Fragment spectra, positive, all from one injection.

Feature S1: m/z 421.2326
intense (over 30%) at m/z 146.9817 [C2H5NaO4P+]	321.1440 [C12H27NaO6P+]	421.2324 [precursor].
moderate (5 to 30%) at m/z 203.0447 [C6H13NaO4P+]	221.0549 [C6H15NaO5P+]	322.1470.
faint (up to 5%) at m/z 90.9771	120.9671	148.9861	204.0459	222.0559.
Annotation: C18H39NaO7P+; most likely C18H39O7P as [M+Na]+. No structure assigned. Retention 1184 s.
Ranked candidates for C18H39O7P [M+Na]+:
- Tri(butoxyethyl)phosphate, CCCCOCCOP(=O)(OCCOCCCC)OCCOCCCC, p=0.17
- none of these, p=0.83

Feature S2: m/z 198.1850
intense (over 30%) at m/z 198.1851 [precursor].
moderate (5 to 30%) at m/z 69.0700 [C5H9+]	83.0856 [C6H11+]	97.1010 [C7H13+].
faint (up to 5%) at m/z 67.0538 [C5H7+]	70.0731	71.0854 [C5H11+]	72.0441 [C3H6NO+]	72.0812 [C4H10N+]	79.0542 [C6H7+]	81.0693 [C6H9+]	83.0490 [C5H7O+]	84.0886	86.0612	93.0694 [C7H9+]	95.0850 [C7H11+]	96.0824	97.0652 [C6H9O+]	100.0753 [C5H10NO+ (C7H14 lost)]	107.0850 [C8H11+ (C4H13NO lost)]	114.0911 [C6H12NO+ (C6H12 lost)]	121.1008 [C9H13+ (C3H11NO lost)].
Annotation: Ion formula C12H24NO+; adduct and structure open. Retention 980 s.

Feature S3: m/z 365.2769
intense (over 30%) at m/z 126.0522 [C4H9NNaO2+]	240.2327 [C15H30NO+]	262.2130 [C15H29NNaO+]	307.2716 [C17H36N2NaO+ (C2H2O2 lost)]	365.2767 [precursor].
moderate (5 to 30%) at m/z 241.2355	263.2173	308.2743.
faint (up to 5%) at m/z 136.0711.
Annotation: Lauramidopropyl betaine, CCCCCCCCCCCC(=O)NCCC[N+](C)(C)CC(=O)[O-] or a close isomer (C19H38N2O3, [M+Na]+). Likely class: Carboxylic acids and derivatives. Retention 1056 s.
Ranked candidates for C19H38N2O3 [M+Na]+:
- Lauramidopropyl betaine, CCCCCCCCCCCC(=O)NCCC[N+](C)(C)CC(=O)[O-], p=0.92
- none of these, p=0.08

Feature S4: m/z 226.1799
intense (over 30%) at m/z 69.0692 [C5H9+]	83.0841	90.9762	93.0681	95.0852 [C7H11+]	97.1004 [C7H13+]	111.0794 [C7H11O+]	180.1739 [C12H22N+ (CH2O2 lost)].
moderate (5 to 30%) at m/z 67.0549 [C5H7+]	68.0493 [C4H6N+]	71.0847 [C5H11+]	81.0697 [C6H9+]	82.0658 [C5H8N+]	100.0758 [C5H10NO+]	108.0881	115.0946	116.1416	124.8962	132.9708	139.1450	181.1568	198.1833.
Annotation: Ion formula C13H24NO2+; adduct and structure open. Retention 945 s.

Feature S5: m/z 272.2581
intense (over 30%) at m/z 71.0856 [C5H11+]	104.0708 [C4H10NO2+]	272.2576 [precursor].
moderate (5 to 30%) at m/z 85.1012 [C6H13+].
faint (up to 5%) at m/z 105.0723.
Annotation: Ion formula C16H34NO2+; adduct and structure open. Retention 1065 s.
Ranked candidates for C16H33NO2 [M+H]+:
- 2-(Dodecyldimethylammonio)acetate, CCCCCCCCCCCC[N+](C)(C)CC(=O)[O-], p=0.30
- none of these, p=0.70

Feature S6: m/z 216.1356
intense (over 30%) at m/z 77.0376 [C6H5+]	216.1358 [precursor].
moderate (5 to 30%) at m/z 80.9494	96.9587	117.0712	121.1006 [C9H13+ (C3H6NNaO lost)]	161.0590	180.9143.
faint (up to 5%) at m/z 77.0772.
Annotation: Ion formula C12H19NNaO+; adduct and structure open. Another ion of the same compound would help confirm this. Retention 956 s.

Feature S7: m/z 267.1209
intense (over 30%) at m/z 107.0487 [C7H7O+].
moderate (5 to 30%) at m/z 71.0472	83.0489 [C5H7O+]	121.0650 [C8H9O+].
faint (up to 5%) at m/z 108.0526.
Annotation: Ion formula C14H19O5+; adduct and structure open. Retention 1067 s.

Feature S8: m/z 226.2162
intense (over 30%) at m/z 226.2159 [precursor].
moderate (5 to 30%) at m/z 69.0697 [C5H9+]	71.0852 [C5H11+]	83.0861 [C6H11+]	95.0850 [C7H11+]	97.1005 [C7H13+].
faint (up to 5%) at m/z 74.0959 [C4H12N+]	81.0532	82.9795	84.0892	85.0990	98.1038	100.0747 [C5H10NO+]	105.0676	106.0653	109.1011 [C8H13+]	113.9498	136.0813	140.9839	154.1573	196.2076	219.1728.
Annotation: Ion formula C14H28NO+; adduct and structure open. Retention 1081 s.

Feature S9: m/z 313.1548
intense (over 30%) at m/z 110.0597 [C6H8NO+]	122.0958 [C8H12N+]	136.0383 [C7H6NO2+]	138.0916 [C8H12NO+]	148.0756 [C9H10NO+].
moderate (5 to 30%) at m/z 92.0490 [C6H6N+]	93.0327	109.0523 [C6H7NO+•]	111.0630	120.0437 [C7H6NO+]	120.0775	121.0841	130.0673	131.0653	132.0803 [C9H10N+]	137.0427	149.0785	164.0690	185.0986	201.9811.
faint (up to 5%) at m/z 123.1000	158.9910.
Annotation: Formula C18H20N2O3, ion [M+H]+. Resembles Hostavin VSU P (CCOc1ccccc1NC(=O)C(=O)Nc1ccccc1CC) but not peak for peak; possibly an isomer. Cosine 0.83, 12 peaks. Retention 1176 s.

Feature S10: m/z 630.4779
intense (over 30%) at m/z 71.0848 [C5H11+]	85.1006 [C6H13+]	89.0596 [C4H9O2+]	133.0857 [C6H13O3+]	177.1123 [C8H17O4+]	613.4506 [C31H65O11+ (NH3 lost)]	630.4769 [precursor].
moderate (5 to 30%) at m/z 90.0611	145.1214 [C8H17O2+]	155.1789 [C11H23+]	178.1148	221.1384 [C10H21O5+]	226.9495	243.2314 [C15H31O2+]	265.1631 [C12H25O6+]	287.2572 [C17H35O3+]	311.1946	459.2749	544.3189	608.0345	608.3747	614.4608.
Annotation: C31H68NO11+; most likely C31H64O11 as [M+NH4]+. No structure assigned. Likely class: Organooxygen compounds. Retention 1215 s.
Ranked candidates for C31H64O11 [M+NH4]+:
- CCCCCCCCCCCOCCOCCOCCOCCOCCOCCOCCOCCOCCOCCO, p=0.48
- none of these, p=0.52

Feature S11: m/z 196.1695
intense (over 30%) at m/z 196.1690 [precursor].
moderate (5 to 30%) at m/z 67.0540 [C5H7+]	69.0699 [C5H9+]	81.0694 [C6H9+]	95.0857 [C7H11+].
faint (up to 5%) at m/z 70.0684	71.0492 [C4H7O+]	79.0541 [C6H7+]	83.0858 [C6H11+]	84.0823	86.0588	91.0537 [C7H7+]	93.0697 [C7H9+]	97.0655 [C6H9O+ (C6H13N lost)]	97.1011 [C7H13+ (C5H9NO lost)]	98.0602 [C5H8NO+ (C7H14 lost)]	98.0965 [C6H12N+ (C6H10O lost)]	105.0696 [C8H9+ (C4H13NO lost)]	121.0996	123.0849	126.0911 [C7H12NO+ (C5H10 lost)]	178.1584 [C12H20N+ (H2O lost)].
Annotation: Ion formula C12H22NO+; adduct and structure open. Retention 972 s.

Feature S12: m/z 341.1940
intense (over 30%) at m/z 71.0487 [C4H7O+]	83.0489 [C5H7O+]	101.0589 [C5H9O2+]	107.0489 [C7H7O+]	149.0591 [C9H9O2+]	163.1112 [C11H15O+]	240.2321	267.1230 [C14H19O5+ (C4H10O lost)].
moderate (5 to 30%) at m/z 71.0848 [C5H11+]	77.0373	85.0641 [C5H9O+]	108.0517	119.0668	147.0805 [C10H11O+]	150.0619	177.1254	187.2208	241.2354	267.1518	268.0933	268.1242	327.9251.
Annotation: C18H29O6+; most likely C18H28O6 as [M+H]+. No structure assigned. Retention 1073 s.
Ranked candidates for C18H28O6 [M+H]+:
- CC(C)(C)c1cc(CCC(=O)OCC(CO)(CO)CO)ccc1O (in silico), p=0.21
- none of these, p=0.79

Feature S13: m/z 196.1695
intense (over 30%) at m/z 196.1695 [precursor].
moderate (5 to 30%) at m/z 67.0541 [C5H7+]	69.0697 [C5H9+]	81.0698 [C6H9+]	83.0857 [C6H11+]	84.0441 [C4H6NO+]	95.0851 [C7H11+]	97.0653 [C6H9O+ (C6H13N lost)].
faint (up to 5%) at m/z 70.0670	71.0490 [C4H7O+]	71.0853 [C5H11+]	79.0528	91.0549 [C7H7+]	93.0679	96.0860	97.1011 [C7H13+ (C5H9NO lost)]	100.0748 [C5H10NO+ (C7H12 lost)]	109.1021	121.1007 [C9H13+ (C3H9NO lost)]	138.1336	161.1311	178.1590 [C12H20N+ (H2O lost)].
Annotation: Ion formula C12H22NO+; adduct and structure open. Retention 1002 s.

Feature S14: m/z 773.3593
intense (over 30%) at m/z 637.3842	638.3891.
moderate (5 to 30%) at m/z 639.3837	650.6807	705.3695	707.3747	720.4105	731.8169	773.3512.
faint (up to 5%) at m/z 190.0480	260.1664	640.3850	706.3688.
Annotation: Unknown. Retention 994 s.

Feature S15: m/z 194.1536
intense (over 30%) at m/z 194.1541 [precursor].
moderate (5 to 30%) at m/z 67.0538 [C5H7+]	81.0697 [C6H9+]	93.0706 [C7H9+]	98.0597 [C5H8NO+ (C7H12 lost)]	119.9431	134.1037	135.1167 [C10H15+ (C2H5NO lost)].
faint (up to 5%) at m/z 69.0691 [C5H9+]	70.0649 [C4H8N+]	79.0520	83.0853 [C6H11+]	84.9603	86.0593 [C4H8NO+]	91.0539 [C7H7+]	114.0904 [C6H12NO+ (C6H8 lost)]	117.0698 [C9H9+ (C3H11NO lost)]	121.0633	129.9966	136.1205	159.1155	177.1242.
Annotation: Ion formula C12H20NO+; adduct and structure open. Retention 958 s.

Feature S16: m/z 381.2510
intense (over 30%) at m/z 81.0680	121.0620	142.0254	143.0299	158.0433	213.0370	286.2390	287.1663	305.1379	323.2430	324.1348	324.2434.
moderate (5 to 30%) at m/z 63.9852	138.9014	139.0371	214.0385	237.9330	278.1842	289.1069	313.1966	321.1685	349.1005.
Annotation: Unassigned. Retention 1056 s.

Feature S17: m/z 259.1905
intense (over 30%) at m/z 101.0603 [C5H9O2+]	111.0437 [C6H7O2+]	129.0550 [C6H9O3+].
moderate (5 to 30%) at m/z 62.9813	71.0845 [C5H11+]	83.0499 [C5H7O+]	102.0900	112.9900	130.0567	183.0760	244.1773.
faint (up to 5%) at m/z 214.0676.
Annotation: C14H27O4+; most likely C14H26O4 as [M+H]+. No structure assigned. Likely class: Fatty Acyls. Retention 1168 s.
Ranked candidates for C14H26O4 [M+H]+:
- Diisobutyl adipate, CC(C)COC(=O)CCCCC(=O)OCC(C)C, p=0.25
- dibutyladipate, CCCCOC(=O)CCCCC(=O)OCCCC, p=0.14
- none of these, p=0.61

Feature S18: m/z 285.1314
intense (over 30%) at m/z 107.0489 [C7H7O+].
moderate (5 to 30%) at m/z 71.0490 [C4H7O+]	83.0495 [C5H7O+]	101.0593 [C5H9O2+]	108.0530	267.1208 [C14H19O5+ (H2O lost)].
faint (up to 5%) at m/z 119.0702 [C5H11O3+].
Annotation: C14H21O6+; most likely C14H20O6 as [M+H]+. No structure assigned. Likely class: Fatty Acyls. Retention 1067 s.
Ranked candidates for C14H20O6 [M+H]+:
- O=C(CCc1ccc(O)cc1)OCC(CO)(CO)CO (in silico), p=0.18
- none of these, p=0.82

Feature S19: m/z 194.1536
intense (over 30%) at m/z 67.0545 [C5H7+]	69.0701 [C5H9+]	81.0694 [C6H9+]	84.0445 [C4H6NO+]	95.0846 [C7H11+ (C5H9NO lost)]	194.1533 [precursor].
moderate (5 to 30%) at m/z 79.0541 [C6H7+]	83.0861 [C6H11+]	84.0815 [C5H10N+]	85.0649 [C5H9O+]	93.0700 [C7H9+]	97.1005 [C7H13+ (C5H7NO lost)]	107.0854 [C8H11+ (C4H9NO lost)]	112.1104	121.1012 [C9H13+ (C3H7NO lost)]	126.0921	131.0855 [C10H11+ (C2H9NO lost)]	133.1007 [C10H13+ (C2H7NO lost)]	135.1175 [C10H15+ (C2H5NO lost)]	159.1157 [C12H15+ (H2O + NH3 lost)]	161.1308	178.1582.
Annotation: Ion formula C12H20NO+; adduct and structure open. Retention 988 s.

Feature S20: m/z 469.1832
intense (over 30%) at m/z 89.0598 [C4H9O2+]	469.1841 [precursor].
moderate (5 to 30%) at m/z 81.0328 [C5H5O+]	82.9435	83.0482 [C5H7O+]	87.0799 [C5H11O+]	133.0638 [C9H9O+]	134.0672	135.0022	165.0855	166.0954	186.0281 [C9H7NaO3+•]	197.9703	277.1798 [C17H25O3+]	283.1145 [C12H20NaO6+]	288.8114	319.1170 [C17H19O6+]	321.2431	371.1822 [C20H28NaO5+ (C4H2O3 lost)]	440.2580.
faint (up to 5%) at m/z 245.0780 [C12H14NaO4+]	383.1312.
Annotation: Ion formula C24H30NaO8+; adduct and structure open. Retention 1049 s.

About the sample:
Organism: Homo sapiens
Mass spectrometer: 6540 Q-TOF LC/MS
Study design: Human MAIT cells from healthy donors were stimulated for 16 h with cytokines (IL-12/IL-18), anti-CD3/CD28 antibodies or both, and compared with unstimulated cells. The study asks how TCR-dependent and TCR-independent stimulation change the intracellular metabolome.
This injection: material: MAIT cells (CD161+ TCR Va7.2+), intracellular extract; treatment: unstimulated control; time: 16 h
Dataset: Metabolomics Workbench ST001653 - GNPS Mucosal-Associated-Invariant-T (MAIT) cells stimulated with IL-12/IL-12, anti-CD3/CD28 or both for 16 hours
